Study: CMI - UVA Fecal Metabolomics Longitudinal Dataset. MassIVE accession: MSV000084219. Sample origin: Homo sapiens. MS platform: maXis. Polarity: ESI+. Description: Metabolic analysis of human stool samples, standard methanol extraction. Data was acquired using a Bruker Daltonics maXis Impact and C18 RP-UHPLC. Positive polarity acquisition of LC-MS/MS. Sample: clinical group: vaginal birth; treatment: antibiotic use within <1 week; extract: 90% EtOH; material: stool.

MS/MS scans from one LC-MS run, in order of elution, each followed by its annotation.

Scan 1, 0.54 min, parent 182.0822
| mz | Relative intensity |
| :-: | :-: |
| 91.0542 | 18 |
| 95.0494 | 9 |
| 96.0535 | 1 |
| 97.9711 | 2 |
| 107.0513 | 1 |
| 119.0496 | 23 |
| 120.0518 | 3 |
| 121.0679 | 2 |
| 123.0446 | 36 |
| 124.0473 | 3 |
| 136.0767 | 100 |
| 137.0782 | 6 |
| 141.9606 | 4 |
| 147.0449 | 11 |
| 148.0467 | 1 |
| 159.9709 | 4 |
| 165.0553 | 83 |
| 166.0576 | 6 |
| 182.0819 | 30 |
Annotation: Composition C9H12NO3+; not identified further. Class: Carboxylic acids and derivatives. Confidence 1.00.
Assigned peaks: 91.0542: C7H7+ | 95.0494: C6H7O+ | 119.0496: C8H7O+ | 123.0446: C7H7O2+ | 136.0767: C8H10NO+ | 147.0449: C9H7O2+ | 165.0553: C9H9O3+ | 182.0819: C9H12NO3+ precursor

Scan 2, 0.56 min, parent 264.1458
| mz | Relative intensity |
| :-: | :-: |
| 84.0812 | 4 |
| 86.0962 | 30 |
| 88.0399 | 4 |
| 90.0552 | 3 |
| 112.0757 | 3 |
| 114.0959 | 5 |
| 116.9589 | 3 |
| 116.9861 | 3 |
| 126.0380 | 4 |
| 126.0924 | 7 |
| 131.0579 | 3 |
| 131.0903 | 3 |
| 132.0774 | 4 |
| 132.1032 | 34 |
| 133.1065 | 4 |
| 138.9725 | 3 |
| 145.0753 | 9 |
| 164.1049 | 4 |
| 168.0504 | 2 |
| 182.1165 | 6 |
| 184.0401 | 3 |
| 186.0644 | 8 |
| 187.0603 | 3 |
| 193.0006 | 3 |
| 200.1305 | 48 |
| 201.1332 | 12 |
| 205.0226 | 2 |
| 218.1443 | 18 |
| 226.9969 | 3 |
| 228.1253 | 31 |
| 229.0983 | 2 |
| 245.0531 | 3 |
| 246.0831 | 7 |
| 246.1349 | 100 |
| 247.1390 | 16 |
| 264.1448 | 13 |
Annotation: Likely formula C11H21NO6 ([M+H]+, ion C11H22NO6+). Confidence 0.92.
Assigned peaks: 84.0812: C5H10N+ | 86.0962: C5H12N+ | 88.0399: C3H6NO2+ | 126.0924: C7H12NO+ | 132.1032: C6H14NO2+ | 228.1253: C11H18NO4+ | 246.1349: C11H20NO5+ | 264.1448: C11H22NO6+ precursor
Possible structures for C11H21NO6 [M+H]+ (probability): CC(C)CC(NCC(=O)C(O)C(O)CO)C(=O)O, p=0.08 | CC(C)CC(NC1OC(CO)C(O)C1O)C(=O)O (in silico), p=0.03 | CC(C)CC(NC(=O)CC(O)C(O)CO)C(=O)O (in silico), p=0.03 | not listed, p=0.86

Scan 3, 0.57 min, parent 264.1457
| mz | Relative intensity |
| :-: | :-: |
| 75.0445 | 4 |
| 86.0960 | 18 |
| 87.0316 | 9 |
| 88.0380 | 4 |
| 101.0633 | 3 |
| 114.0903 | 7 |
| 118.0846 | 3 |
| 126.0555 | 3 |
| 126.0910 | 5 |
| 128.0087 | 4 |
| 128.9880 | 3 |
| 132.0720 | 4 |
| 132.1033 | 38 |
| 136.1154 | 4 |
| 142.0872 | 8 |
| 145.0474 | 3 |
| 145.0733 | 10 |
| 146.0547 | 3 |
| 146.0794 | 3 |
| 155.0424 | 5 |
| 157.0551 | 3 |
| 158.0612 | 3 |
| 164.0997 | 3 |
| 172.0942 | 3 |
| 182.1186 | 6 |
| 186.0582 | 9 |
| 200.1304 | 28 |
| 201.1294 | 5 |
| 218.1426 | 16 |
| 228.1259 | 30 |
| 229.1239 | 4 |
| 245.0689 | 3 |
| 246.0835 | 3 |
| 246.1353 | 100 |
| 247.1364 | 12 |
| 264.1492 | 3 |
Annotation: Likely formula C11H21NO6 ([M+H]+, ion C11H22NO6+). Class: Carboxylic acids and derivatives. Confidence 0.93.
Assigned peaks: 86.0960: C5H12N+ | 126.0910: C7H12NO+ | 132.1033: C6H14NO2+ | 142.0872: C7H12NO2+ | 182.1186: C10H16NO2+ | 246.1353: C11H20NO5+
Possible structures for C11H21NO6 [M+H]+ (probability): CC(C)CC(NCC(=O)C(O)C(O)CO)C(=O)O, p=0.19 | CC(C)CC(NCC1(O)OCC(O)C1O)C(=O)O (in silico), p=0.11 | CCC(C)C(NCC(=O)C(O)C(O)CO)C(=O)O, p=0.04 | not listed, p=0.66

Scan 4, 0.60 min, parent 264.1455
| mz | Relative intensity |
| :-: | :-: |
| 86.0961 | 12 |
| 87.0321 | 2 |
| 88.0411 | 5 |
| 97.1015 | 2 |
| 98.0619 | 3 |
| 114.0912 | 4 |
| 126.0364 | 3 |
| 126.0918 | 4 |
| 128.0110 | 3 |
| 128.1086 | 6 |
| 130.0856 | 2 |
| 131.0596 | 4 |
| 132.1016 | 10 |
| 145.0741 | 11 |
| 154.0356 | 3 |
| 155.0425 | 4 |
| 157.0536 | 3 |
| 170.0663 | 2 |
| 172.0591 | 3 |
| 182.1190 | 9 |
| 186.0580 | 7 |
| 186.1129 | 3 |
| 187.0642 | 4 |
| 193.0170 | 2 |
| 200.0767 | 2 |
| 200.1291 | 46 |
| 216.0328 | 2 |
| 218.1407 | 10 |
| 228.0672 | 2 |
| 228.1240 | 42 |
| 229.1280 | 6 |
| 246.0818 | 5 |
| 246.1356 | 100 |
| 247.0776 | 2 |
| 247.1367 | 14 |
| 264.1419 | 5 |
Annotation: Likely formula C11H21NO6 ([M+H]+, ion C11H22NO6+). Class: Carboxylic acids and derivatives. Confidence 0.96.
Assigned peaks: 86.0961: C5H12N+ | 132.1016: C6H14NO2+ | 182.1190: C10H16NO2+ | 200.1291: C10H18NO3+ | 218.1407: C10H20NO4+ | 228.1240: C11H18NO4+ | 246.1356: C11H20NO5+
Possible structures for C11H21NO6 [M+H]+ (probability): CC(C)CC(NCC(=O)C(O)C(O)CO)C(=O)O, p=0.19 | CC(C)CC(NCC1(O)OCC(O)C1O)C(=O)O (in silico), p=0.11 | CCC(C)C(NCC(=O)C(O)C(O)CO)C(=O)O, p=0.04 | not listed, p=0.66

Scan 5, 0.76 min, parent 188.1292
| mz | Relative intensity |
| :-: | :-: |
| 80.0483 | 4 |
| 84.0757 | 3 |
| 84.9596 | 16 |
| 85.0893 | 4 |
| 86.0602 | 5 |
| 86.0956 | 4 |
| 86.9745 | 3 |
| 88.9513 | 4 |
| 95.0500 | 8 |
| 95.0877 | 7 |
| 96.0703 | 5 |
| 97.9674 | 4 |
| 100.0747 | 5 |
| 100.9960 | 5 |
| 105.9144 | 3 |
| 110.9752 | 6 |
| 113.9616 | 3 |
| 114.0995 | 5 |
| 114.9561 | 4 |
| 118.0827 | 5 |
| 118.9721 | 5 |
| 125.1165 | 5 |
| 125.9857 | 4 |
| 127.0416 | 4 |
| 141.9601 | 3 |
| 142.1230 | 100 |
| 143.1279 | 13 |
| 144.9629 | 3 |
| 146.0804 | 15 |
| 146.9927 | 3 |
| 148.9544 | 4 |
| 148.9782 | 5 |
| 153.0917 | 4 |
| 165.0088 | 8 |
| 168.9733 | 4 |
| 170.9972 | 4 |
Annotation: Likely formula C9H17NO3 ([M+H]+, ion C9H18NO3+). Class: Carboxylic acids and derivatives. Confidence 0.92.
Assigned peaks: 86.0602: C4H8NO+ | 95.0500: C6H7O+ | 142.1230: C8H16NO+ | 153.0917: C9H13O2+

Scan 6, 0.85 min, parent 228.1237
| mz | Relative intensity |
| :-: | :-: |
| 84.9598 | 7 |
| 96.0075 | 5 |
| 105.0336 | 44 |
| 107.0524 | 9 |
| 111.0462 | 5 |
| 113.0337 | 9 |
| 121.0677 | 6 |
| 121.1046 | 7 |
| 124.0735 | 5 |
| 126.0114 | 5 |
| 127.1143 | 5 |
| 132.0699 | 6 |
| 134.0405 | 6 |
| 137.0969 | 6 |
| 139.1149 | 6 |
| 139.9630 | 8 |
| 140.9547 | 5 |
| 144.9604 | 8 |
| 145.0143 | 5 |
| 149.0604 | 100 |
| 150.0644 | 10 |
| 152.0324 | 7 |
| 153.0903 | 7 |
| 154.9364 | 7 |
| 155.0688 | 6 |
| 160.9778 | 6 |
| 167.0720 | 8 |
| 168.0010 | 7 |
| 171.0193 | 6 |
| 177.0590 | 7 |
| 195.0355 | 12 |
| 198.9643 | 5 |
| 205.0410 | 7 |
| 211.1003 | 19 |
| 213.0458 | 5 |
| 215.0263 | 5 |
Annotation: Composition C11H18NO4+; not identified further. Confidence 0.99.
Assigned peaks: 96.0075: C4H2NO2+ | 105.0336: C7H5O+ | 137.0969: C9H13O+ | 149.0604: C9H9O2+ | 167.0720: C9H11O3+

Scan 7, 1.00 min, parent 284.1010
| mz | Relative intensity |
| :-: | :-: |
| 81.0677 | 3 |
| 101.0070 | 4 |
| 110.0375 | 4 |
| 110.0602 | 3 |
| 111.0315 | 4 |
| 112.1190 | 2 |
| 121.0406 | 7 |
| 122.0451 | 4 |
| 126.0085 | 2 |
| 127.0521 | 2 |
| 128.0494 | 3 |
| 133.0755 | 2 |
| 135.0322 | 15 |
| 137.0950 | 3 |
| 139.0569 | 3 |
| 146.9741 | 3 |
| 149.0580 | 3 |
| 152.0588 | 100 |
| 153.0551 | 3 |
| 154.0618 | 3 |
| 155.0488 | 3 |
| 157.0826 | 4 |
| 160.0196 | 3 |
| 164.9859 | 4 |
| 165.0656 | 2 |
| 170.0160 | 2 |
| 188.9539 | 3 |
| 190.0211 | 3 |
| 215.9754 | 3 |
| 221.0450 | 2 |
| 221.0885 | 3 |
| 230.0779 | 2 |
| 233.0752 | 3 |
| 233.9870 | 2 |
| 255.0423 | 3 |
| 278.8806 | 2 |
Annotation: Likely formula C10H13N5O5 ([M+H]+, ion C10H14N5O5+). Confidence 1.00.
Assigned peaks: 121.0406: C6H5N2O+ | 135.0322: C7H5NO2+• | 152.0588: C7H8N2O2+•
Possible structures for C10H13N5O5 [M+H]+ (probability): Guanosine, Nc1nc2c(ncn2C2OC(CO)C(O)C2O)c(=O)[nH]1, p=0.24 | Crotonoside, Nc1nc(O)nc2c1ncn2C1OC(CO)C(O)C1O, p=0.07 | not listed, p=0.69

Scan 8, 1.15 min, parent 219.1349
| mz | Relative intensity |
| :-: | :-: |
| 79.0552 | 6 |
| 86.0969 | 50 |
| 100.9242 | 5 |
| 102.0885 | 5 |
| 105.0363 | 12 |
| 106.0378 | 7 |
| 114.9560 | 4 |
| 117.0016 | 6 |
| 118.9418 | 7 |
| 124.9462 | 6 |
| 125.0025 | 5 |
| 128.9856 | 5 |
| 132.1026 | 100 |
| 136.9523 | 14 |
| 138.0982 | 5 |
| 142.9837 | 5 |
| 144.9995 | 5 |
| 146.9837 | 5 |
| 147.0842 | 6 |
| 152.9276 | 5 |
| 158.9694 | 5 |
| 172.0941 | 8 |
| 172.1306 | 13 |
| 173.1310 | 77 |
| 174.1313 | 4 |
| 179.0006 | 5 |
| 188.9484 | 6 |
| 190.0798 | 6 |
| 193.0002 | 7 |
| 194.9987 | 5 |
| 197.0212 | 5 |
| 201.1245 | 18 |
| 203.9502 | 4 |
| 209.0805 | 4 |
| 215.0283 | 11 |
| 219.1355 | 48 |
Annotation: Likely formula C9H18N2O4 ([M+H]+, ion C9H19N2O4+). Class: Carboxylic acids and derivatives. Confidence 0.97.
Assigned peaks: 79.0552: C6H7+ | 86.0969: C5H12N+ | 132.1026: C6H14NO2+ | 201.1245: C9H17N2O3+ | 219.1355: C9H19N2O4+ precursor
Possible structures for C9H18N2O4 [M+H]+ (probability): Serylleucine, CC(C)CC(NC(=O)C(N)CO)C(=O)O, p=0.21 | CC(C)CC(NC(=O)C(O)CN)C(=O)O, p=0.09 | not listed, p=0.70

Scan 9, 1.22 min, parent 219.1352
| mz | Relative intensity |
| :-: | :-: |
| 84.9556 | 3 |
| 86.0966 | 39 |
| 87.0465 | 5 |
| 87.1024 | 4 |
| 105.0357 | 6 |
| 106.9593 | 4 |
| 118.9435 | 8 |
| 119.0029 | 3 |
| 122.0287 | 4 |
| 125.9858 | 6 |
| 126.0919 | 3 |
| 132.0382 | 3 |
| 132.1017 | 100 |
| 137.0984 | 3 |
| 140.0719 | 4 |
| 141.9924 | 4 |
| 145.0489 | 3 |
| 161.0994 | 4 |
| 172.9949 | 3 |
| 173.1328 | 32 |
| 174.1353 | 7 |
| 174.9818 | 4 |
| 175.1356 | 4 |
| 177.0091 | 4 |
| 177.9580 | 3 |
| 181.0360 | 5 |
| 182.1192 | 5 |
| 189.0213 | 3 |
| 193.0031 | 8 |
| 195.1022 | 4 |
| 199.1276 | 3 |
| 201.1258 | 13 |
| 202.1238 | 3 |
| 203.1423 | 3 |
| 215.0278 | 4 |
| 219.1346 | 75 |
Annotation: Likely formula C9H18N2O4 ([M+H]+, ion C9H19N2O4+). Class: Carboxylic acids and derivatives. Confidence 0.98.
Assigned peaks: 86.0966: C5H12N+ | 132.1017: C6H14NO2+ | 140.0719: C7H10NO2+ | 219.1346: C9H19N2O4+ precursor
Possible structures for C9H18N2O4 [M+H]+ (probability): Serylleucine, CC(C)CC(NC(=O)C(N)CO)C(=O)O, p=0.42 | CC(C)CC(NC(=O)C(O)CN)C(=O)O, p=0.10 | not listed, p=0.48

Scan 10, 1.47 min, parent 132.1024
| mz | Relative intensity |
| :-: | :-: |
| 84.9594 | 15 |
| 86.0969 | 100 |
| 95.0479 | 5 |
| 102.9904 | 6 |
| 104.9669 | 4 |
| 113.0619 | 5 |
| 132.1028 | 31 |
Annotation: Composition C6H14NO2+; not identified further. Class: Carboxylic acids and derivatives. Possibly formed in the source. Confidence 1.00.
Assigned peaks: 86.0969: C5H12N+ | 132.1028: C6H14NO2+ precursor

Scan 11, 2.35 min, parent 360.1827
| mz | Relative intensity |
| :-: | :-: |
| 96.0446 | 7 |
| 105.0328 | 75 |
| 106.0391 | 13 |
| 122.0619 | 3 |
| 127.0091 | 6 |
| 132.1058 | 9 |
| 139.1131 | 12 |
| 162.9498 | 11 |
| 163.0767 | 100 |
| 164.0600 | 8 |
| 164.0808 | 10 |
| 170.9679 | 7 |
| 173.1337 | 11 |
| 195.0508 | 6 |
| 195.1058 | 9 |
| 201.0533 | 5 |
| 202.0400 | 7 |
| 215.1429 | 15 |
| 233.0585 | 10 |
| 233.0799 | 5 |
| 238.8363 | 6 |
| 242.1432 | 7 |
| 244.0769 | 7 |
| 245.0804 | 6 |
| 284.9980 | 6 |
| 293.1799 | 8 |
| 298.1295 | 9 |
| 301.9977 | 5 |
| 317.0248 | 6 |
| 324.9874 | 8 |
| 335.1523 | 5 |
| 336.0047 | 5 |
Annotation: Composition C20H26NO5+; not identified further. Class: Benzene and substituted derivatives. Confidence 0.95.
Assigned peaks: 96.0446: C5H6NO+ | 139.1131: C9H15O+ | 163.0767: C10H11O2+ | 173.1337: C13H17+ | 215.1429: C15H19O+ | 244.0769: C17H10NO+ | 245.0804: C14H13O4+

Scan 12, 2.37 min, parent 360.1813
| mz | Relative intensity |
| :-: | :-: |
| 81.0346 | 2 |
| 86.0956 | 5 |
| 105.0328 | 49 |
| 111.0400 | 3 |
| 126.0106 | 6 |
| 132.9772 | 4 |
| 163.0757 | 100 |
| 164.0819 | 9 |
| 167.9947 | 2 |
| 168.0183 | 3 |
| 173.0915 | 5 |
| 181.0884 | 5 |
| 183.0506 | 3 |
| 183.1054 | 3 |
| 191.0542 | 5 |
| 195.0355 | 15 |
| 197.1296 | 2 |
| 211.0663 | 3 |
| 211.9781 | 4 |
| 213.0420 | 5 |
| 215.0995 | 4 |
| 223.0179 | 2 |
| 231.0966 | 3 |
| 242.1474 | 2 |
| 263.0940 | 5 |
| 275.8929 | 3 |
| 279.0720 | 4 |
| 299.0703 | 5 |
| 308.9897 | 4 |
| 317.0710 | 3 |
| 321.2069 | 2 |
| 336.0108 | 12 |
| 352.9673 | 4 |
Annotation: Composition C20H26NO5+; not identified further. Confidence 0.95.
Assigned peaks: 163.0757: C10H11O2+ | 263.0940: C14H15O5+

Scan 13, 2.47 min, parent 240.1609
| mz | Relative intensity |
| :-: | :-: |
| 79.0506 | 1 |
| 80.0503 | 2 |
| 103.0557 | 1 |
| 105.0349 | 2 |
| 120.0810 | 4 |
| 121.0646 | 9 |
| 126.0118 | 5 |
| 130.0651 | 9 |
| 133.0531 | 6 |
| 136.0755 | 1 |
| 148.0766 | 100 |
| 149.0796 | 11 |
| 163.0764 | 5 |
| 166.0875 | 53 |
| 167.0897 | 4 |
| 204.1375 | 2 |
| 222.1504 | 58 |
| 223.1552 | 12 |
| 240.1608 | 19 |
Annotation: Level 2: Salbutamol | C13H21NO3 | [M+H]+ | CC(C)(C)NCC(O)c1ccc(O)c(CO)c1. Class: Benzene and substituted derivatives.
Assigned peaks: 121.0646: C8H9O+ | 130.0651: C9H8N+ | 166.0875: C9H12NO2+ | 222.1504: C13H20NO2+ | 240.1608: C13H22NO3+ precursor

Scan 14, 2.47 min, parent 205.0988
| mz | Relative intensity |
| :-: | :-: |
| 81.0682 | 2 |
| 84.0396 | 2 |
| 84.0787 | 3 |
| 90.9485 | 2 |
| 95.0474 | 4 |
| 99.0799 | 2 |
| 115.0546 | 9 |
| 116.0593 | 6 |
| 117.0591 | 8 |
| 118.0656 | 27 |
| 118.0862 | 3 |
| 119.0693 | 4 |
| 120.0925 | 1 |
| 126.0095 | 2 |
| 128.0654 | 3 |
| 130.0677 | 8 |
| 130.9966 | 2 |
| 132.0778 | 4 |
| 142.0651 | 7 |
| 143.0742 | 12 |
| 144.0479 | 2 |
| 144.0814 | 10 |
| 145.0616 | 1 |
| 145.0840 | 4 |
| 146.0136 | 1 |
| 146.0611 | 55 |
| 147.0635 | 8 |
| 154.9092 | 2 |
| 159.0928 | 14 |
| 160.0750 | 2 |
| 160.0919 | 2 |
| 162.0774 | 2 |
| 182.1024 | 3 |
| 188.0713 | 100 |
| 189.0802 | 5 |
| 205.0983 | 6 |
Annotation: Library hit: Tryptophan; C11H12N2O2; [M+H]+; NC(Cc1c[nH]c2ccccc12)C(=O)O. (Organoheterocyclic compounds / Indoles and derivatives).
Assigned peaks: 115.0546: C9H7+ | 118.0656: C8H8N+ (*c1c[nH]c2ccccc12) | 142.0651: C10H8N+ | 143.0742: C10H9N+• | 144.0814: C10H10N+ | 146.0611: C9H8NO+ | 159.0928: C10H11N2+ tryptophan immonium | 188.0713: C11H10NO2+ | 205.0983: C11H13N2O2+ precursor

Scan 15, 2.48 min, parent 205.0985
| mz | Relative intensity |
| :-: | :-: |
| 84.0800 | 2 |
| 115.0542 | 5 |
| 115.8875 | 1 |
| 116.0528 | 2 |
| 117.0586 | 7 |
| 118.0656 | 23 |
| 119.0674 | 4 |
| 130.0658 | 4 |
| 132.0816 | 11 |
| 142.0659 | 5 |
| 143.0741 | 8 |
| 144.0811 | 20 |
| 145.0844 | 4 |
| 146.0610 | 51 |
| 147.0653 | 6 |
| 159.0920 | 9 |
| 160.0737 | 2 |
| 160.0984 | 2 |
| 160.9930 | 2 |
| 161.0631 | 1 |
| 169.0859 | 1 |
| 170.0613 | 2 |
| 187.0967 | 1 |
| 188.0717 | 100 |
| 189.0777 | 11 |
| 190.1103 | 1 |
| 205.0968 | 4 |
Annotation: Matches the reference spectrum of Tryptophan. Formula C11H12N2O2, ion [M+H]+, structure c1cccc2[nH]cc(CC(N)C(=O)O)c12. Alternative with the same formula: O=C(O)CNCc1c[nH]c2ccccc12.
Assigned peaks: 115.0542: C9H7+ | 118.0656: C8H8N+ | 130.0658: C9H8N+ | 132.0816: C9H10N+ | 142.0659: C10H8N+ | 144.0811: C10H10N+ | 146.0610: C9H8NO+ | 159.0920: C10H11N2+ | 170.0613: C11H8NO+ | 188.0717: C11H10NO2+ | 205.0968: C11H13N2O2+ precursor

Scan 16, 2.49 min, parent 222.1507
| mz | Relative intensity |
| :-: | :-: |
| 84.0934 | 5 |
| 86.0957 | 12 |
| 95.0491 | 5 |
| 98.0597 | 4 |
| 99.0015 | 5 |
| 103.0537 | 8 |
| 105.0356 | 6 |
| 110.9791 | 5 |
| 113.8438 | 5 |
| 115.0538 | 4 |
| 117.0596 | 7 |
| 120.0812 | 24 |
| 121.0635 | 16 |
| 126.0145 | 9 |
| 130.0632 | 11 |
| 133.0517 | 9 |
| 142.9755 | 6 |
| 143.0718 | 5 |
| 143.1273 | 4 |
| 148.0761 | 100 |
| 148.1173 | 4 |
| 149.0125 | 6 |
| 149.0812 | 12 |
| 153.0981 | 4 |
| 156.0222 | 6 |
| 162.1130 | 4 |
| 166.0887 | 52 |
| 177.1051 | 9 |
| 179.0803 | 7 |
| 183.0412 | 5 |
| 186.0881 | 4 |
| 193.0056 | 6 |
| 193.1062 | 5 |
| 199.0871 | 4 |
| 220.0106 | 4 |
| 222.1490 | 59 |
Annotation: Composition C13H20NO2+; not identified further. Confidence 0.97.
Assigned peaks: 95.0491: C6H7O+ | 98.0597: C5H8NO+ | 103.0537: C8H7+ | 115.0538: C9H7+ | 120.0812: C8H10N+ | 148.0761: C9H10NO+ | 222.1490: C13H20NO2+ precursor

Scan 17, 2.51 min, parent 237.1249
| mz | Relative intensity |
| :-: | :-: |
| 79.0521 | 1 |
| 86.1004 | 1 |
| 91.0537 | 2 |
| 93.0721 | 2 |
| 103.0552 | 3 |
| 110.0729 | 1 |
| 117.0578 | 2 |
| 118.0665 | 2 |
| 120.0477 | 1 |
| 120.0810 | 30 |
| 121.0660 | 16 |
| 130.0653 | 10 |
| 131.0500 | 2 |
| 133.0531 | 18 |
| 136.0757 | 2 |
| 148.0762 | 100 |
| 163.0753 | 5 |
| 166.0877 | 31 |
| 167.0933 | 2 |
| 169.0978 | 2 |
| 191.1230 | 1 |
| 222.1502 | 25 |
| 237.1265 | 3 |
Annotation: Likely formula C12H16N2O3 ([M+H]+, ion C12H17N2O3+). Confidence 0.71.
Assigned peaks: 120.0810: C8H10N+ | 121.0660: C8H9O+ | 130.0653: C9H8N+ | 133.0531: C8H7NO+• | 148.0762: C9H10NO+ | 163.0753: C10H11O2+ | 166.0877: C9H12NO2+ | 237.1265: C12H17N2O3+ precursor

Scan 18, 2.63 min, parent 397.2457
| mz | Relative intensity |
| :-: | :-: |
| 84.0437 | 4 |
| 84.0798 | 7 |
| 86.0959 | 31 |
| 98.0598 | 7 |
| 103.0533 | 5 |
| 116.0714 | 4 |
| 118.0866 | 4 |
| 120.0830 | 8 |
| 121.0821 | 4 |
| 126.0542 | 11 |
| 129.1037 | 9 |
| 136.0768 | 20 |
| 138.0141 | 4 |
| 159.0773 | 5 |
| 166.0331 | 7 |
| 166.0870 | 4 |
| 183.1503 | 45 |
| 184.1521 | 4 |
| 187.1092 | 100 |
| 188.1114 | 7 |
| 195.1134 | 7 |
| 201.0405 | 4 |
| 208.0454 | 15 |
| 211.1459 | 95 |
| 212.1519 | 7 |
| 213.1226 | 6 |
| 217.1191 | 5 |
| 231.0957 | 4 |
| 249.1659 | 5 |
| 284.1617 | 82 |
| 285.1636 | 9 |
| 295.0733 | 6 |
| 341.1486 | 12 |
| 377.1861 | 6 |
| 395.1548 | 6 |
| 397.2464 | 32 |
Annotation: Likely formula C19H32N4O5 ([M+H]+, ion C19H33N4O5+). Class: Polypeptides. Confidence 0.98.
Assigned peaks: 86.0959: C5H12N+ | 98.0598: C5H8NO+ | 116.0714: C5H10NO2+ | 118.0866: C5H12NO2+ | 126.0542: C4H6N4O+• | 129.1037: C6H13N2O+ | 136.0768: C8H10NO+ | 159.0773: C6H11N2O3+ | 166.0870: C9H12NO2+ | 183.1503: C10H19N2O+ | 187.1092: C8H15N2O3+ | 195.1134: C10H15N2O2+ | 211.1459: C11H19N2O2+ | 217.1191: C9H17N2O4+ | 284.1617: C13H22N3O4+ | 397.2464: C19H33N4O5+ precursor
Possible structures for C19H32N4O5 [M+H]+ (probability): CCC(C)C(N)C(=O)N1CCCC1C(=O)N1CCCC1C(=O)NC(C)C(=O)O (in silico), p=0.09 | CC(C)CC(N)C(=O)N1CCCC1C(=O)N1CCCC1C(=O)NC(C)C(=O)O (in silico), p=0.08 | not listed, p=0.83
